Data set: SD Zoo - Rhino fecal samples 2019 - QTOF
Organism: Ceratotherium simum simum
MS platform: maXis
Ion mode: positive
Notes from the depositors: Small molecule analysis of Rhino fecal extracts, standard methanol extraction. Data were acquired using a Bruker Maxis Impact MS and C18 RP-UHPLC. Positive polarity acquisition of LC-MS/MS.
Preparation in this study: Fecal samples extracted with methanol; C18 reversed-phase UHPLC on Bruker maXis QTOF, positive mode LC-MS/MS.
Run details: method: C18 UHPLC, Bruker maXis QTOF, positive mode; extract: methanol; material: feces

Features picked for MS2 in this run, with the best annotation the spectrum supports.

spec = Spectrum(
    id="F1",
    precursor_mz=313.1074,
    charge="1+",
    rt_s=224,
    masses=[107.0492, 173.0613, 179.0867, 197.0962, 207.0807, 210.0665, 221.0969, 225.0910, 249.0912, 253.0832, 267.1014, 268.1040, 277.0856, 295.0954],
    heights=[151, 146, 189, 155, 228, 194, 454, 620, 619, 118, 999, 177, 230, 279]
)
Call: Ion C18H17O5+, likely [M+H]+ of C18H16O5; structure open. Confidence 0.90.
Fragment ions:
- 107.0492 = C7H7O+
- 179.0867 = C14H11+ (C4H6O5 lost)
- 197.0962 = C14H13O+ (C4H4O4 lost)
- 207.0807 = C15H11O+ (C3H6O4 lost)
- 221.0969 = C16H13O+ (C2H4O4 lost)
- 225.0910 = C15H13O2+ (C3H4O3 lost)
- 249.0912 = C17H13O2+ (CH2O2 + H2O lost)
- 267.1014 = C17H15O3+ (CH2O2 lost)
- 277.0856 = C18H13O3+ (2 H2O lost)
- 295.0954 = C18H15O4+ (H2O lost)

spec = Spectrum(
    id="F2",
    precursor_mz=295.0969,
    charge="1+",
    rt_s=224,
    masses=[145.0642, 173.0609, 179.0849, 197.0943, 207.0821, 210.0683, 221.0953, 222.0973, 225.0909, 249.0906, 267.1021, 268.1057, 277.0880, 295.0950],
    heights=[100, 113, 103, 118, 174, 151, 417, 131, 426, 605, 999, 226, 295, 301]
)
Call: Ion formula C18H15O4+; adduct and structure open. Confidence 1.00.
Fragment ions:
- 145.0642 = C10H9O+ (C8H6O3 lost)
- 179.0849 = C14H11+ (C4H4O4 lost)
- 197.0943 = C14H13O+ (C4H2O3 lost)
- 221.0953 = C16H13O+ (C2H2O3 lost)
- 225.0909 = C15H13O2+ (C3H2O2 lost)
- 249.0906 = C17H13O2+ (CH2O2 lost)
- 267.1021 = C17H15O3+ (CO lost)
- 295.0950 = precursor

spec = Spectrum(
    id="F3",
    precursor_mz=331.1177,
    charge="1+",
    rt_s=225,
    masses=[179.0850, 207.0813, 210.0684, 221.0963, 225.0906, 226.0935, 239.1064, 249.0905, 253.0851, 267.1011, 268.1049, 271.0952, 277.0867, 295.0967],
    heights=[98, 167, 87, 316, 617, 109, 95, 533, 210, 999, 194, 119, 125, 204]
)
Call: Ion C18H19O6+, likely [M+H]+ of C18H18O6; structure open. Confidence 0.99.
Fragment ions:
- 179.0850 = C14H11+ (C4H8O6 lost)
- 207.0813 = C15H11O+ (C3H8O5 lost)
- 221.0963 = C16H13O+ (C2H6O5 lost)
- 225.0906 = C15H13O2+ (C3H6O4 lost)
- 239.1064 = C16H15O2+ (C2H4O4 lost)
- 249.0905 = C17H13O2+ (CH6O4 lost)
- 253.0851 = C16H13O3+ (C2H6O3 lost)
- 267.1011 = C17H15O3+ (CH2O2 + H2O lost)
- 271.0952 = C16H15O4+ (C2H4O2 lost)
- 277.0867 = C18H13O3+ (3 H2O lost)
- 295.0967 = C18H15O4+ (2 H2O lost)

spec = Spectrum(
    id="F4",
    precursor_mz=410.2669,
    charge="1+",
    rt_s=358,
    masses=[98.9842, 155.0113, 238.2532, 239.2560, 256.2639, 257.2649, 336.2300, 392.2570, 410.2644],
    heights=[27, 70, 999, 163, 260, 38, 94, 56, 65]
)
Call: [M+H]+ of LPE O-14:1, C19H40NO6P. Confidence 0.93.
Fragment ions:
- 238.2532 = C16H32N+ (C3H9O6P lost)
- 256.2639 = C16H34NO+ (C3H7O5P lost)
- 336.2300 = C16H35NO4P+ (C3H6O2 lost)
- 392.2570 = C19H39NO5P+ (H2O lost)
- 410.2644 = precursor

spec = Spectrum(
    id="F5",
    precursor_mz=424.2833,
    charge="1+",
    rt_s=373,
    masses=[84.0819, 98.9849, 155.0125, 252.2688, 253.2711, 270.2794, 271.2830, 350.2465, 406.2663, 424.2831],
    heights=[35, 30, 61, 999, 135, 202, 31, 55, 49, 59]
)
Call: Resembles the [M+H]+ spectrum of LPE O-16:1 (m/z 438.2979); the precursor differs by -CH2. (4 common, 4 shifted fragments) Formula C20H42NO6P, [M+H]+. Likely change: one CH2 fewer (demethylated form or lower homolog).
Fragment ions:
- 84.0819 = C5H10N+
- 98.9849 = H4O4P+
- 252.2688 = C17H34N+ (C3H9O6P lost)
- 270.2794 = C17H36NO+ (C3H7O5P lost)
- 350.2465 = C17H37NO4P+ (C3H6O2 lost)
- 424.2831 = precursor

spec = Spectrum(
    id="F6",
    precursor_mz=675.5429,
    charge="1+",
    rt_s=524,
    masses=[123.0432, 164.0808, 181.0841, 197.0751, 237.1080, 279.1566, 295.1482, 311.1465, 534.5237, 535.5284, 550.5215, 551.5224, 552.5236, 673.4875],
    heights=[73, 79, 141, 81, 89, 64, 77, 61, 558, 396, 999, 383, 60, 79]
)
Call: Ion formula C37H76N2O6P+; adduct and structure open. Class: Organic phosphoric acids and derivatives. Confidence 0.92.
Fragment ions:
- 534.5237 = C35H68NO2+ (C2H8NO4P lost)
- 550.5215 = C35H68NO3+ (C2H8NO3P lost)

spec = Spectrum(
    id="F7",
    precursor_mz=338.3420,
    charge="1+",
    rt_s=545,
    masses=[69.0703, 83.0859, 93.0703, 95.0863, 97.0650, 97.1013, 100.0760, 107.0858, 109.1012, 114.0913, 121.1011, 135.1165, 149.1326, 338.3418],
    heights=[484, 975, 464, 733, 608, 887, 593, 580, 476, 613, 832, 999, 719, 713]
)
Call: Ion formula C22H44NO+; adduct and structure open. Confidence 1.00.
Fragment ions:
- 69.0703 = C5H9+
- 83.0859 = C6H11+
- 93.0703 = C7H9+
- 95.0863 = C7H11+
- 97.0650 = C6H9O+
- 97.1013 = C7H13+
- 100.0760 = C5H10NO+
- 107.0858 = C8H11+
- 109.1012 = C8H13+
- 114.0913 = C6H12NO+
- 121.1011 = C9H13+
- 135.1165 = C10H15+
- 149.1326 = C11H17+ (C11H27NO lost)
- 338.3418 = precursor

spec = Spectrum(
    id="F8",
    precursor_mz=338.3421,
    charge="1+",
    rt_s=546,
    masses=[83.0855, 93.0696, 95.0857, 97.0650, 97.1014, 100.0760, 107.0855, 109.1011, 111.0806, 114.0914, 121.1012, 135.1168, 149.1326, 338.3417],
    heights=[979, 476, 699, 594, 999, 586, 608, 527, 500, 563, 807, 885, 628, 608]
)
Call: Ion formula C22H44NO+; adduct and structure open. Class: Fatty Acyls. Confidence 1.00.
Fragment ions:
- 83.0855 = C6H11+
- 93.0696 = C7H9+
- 95.0857 = C7H11+
- 97.0650 = C6H9O+
- 97.1014 = C7H13+
- 100.0760 = C5H10NO+
- 107.0855 = C8H11+
- 109.1011 = C8H13+
- 111.0806 = C7H11O+
- 114.0914 = C6H12NO+
- 121.1012 = C9H13+
- 135.1168 = C10H15+
- 149.1326 = C11H17+ (C11H27NO lost)
- 338.3417 = precursor

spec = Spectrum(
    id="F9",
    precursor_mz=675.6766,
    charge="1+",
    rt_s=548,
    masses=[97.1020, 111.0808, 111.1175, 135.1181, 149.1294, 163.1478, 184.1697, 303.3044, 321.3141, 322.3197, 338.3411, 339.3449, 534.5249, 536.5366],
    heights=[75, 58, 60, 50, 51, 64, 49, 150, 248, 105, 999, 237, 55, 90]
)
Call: Ion formula C44H87N2O2+; adduct and structure open. Confidence 0.99.
Fragment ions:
- 97.1020 = C7H13+
- 111.0808 = C7H11O+
- 111.1175 = C8H15+
- 149.1294 = C6H17N2O2+
- 163.1478 = C12H19+
- 184.1697 = C11H22NO+
- 303.3044 = C22H39+
- 321.3141 = C22H41O+
- 338.3411 = C22H44NO+
- 534.5249 = C35H68NO2+ (C9H19N lost)
- 536.5366 = C35H70NO2+ (C9H17N lost)

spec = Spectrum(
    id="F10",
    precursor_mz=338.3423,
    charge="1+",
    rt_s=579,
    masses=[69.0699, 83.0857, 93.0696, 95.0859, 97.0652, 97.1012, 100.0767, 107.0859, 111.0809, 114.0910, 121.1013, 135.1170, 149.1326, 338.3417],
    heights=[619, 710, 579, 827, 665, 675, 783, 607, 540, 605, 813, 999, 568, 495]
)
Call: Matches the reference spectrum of FA 22:1 amide: C22H43NO, ion [M+H]+.
Fragment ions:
- 69.0699 = C5H9+
- 83.0857 = C6H11+
- 93.0696 = C7H9+
- 95.0859 = C7H11+
- 97.0652 = C6H9O+
- 97.1012 = C7H13+
- 100.0767 = C5H10NO+
- 107.0859 = C8H11+
- 111.0809 = C7H11O+
- 114.0910 = C6H12NO+
- 121.1013 = C9H13+
- 135.1170 = C10H15+
- 149.1326 = C11H17+ (C11H27NO lost)
- 338.3417 = precursor

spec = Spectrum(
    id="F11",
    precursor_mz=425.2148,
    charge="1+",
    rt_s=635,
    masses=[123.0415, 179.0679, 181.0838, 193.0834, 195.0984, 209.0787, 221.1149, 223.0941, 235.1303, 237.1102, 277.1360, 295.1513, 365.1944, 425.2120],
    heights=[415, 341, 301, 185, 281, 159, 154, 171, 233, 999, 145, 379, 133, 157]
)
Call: Ion C20H34NaO8+, likely [M+Na]+ of C20H34O8; structure open. Confidence 0.91.
Fragment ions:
- 179.0679 = C8H12NaO3+
- 181.0838 = C8H14NaO3+
- 193.0834 = C9H14NaO3+
- 195.0984 = C9H16NaO3+
- 209.0787 = C9H14NaO4+
- 221.1149 = C11H18NaO3+
- 223.0941 = C10H16NaO4+
- 235.1303 = C12H20NaO3+ (C8H14O5 lost)
- 425.2120 = precursor

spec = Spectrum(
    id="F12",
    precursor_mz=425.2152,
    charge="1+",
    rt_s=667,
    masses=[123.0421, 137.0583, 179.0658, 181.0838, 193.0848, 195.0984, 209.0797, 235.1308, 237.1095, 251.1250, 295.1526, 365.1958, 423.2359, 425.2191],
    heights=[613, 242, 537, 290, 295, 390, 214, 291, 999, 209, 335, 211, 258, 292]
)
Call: Ion C20H34NaO8+, likely [M+Na]+ of C20H34O8; structure open. Confidence 0.90.
Fragment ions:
- 181.0838 = C8H14NaO3+
- 193.0848 = C11H13O3+
- 195.0984 = C9H16NaO3+
- 251.1250 = C12H20NaO4+ (C8H14O4 lost)

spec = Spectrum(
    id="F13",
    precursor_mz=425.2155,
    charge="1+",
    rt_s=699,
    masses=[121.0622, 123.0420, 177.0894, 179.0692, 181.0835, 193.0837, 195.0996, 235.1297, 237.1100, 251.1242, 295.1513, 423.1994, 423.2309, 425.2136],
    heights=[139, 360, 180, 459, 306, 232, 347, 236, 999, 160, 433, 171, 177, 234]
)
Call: Ion C20H34NaO8+, likely [M+Na]+ of C20H34O8; structure open. Confidence 0.90.
Fragment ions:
- 121.0622 = C6H10NaO+
- 179.0692 = C10H11O3+
- 181.0835 = C8H14NaO3+
- 193.0837 = C9H14NaO3+
- 195.0996 = C9H16NaO3+
- 235.1297 = C12H20NaO3+ (C8H14O5 lost)
- 251.1242 = C12H20NaO4+ (C8H14O4 lost)
- 425.2136 = precursor
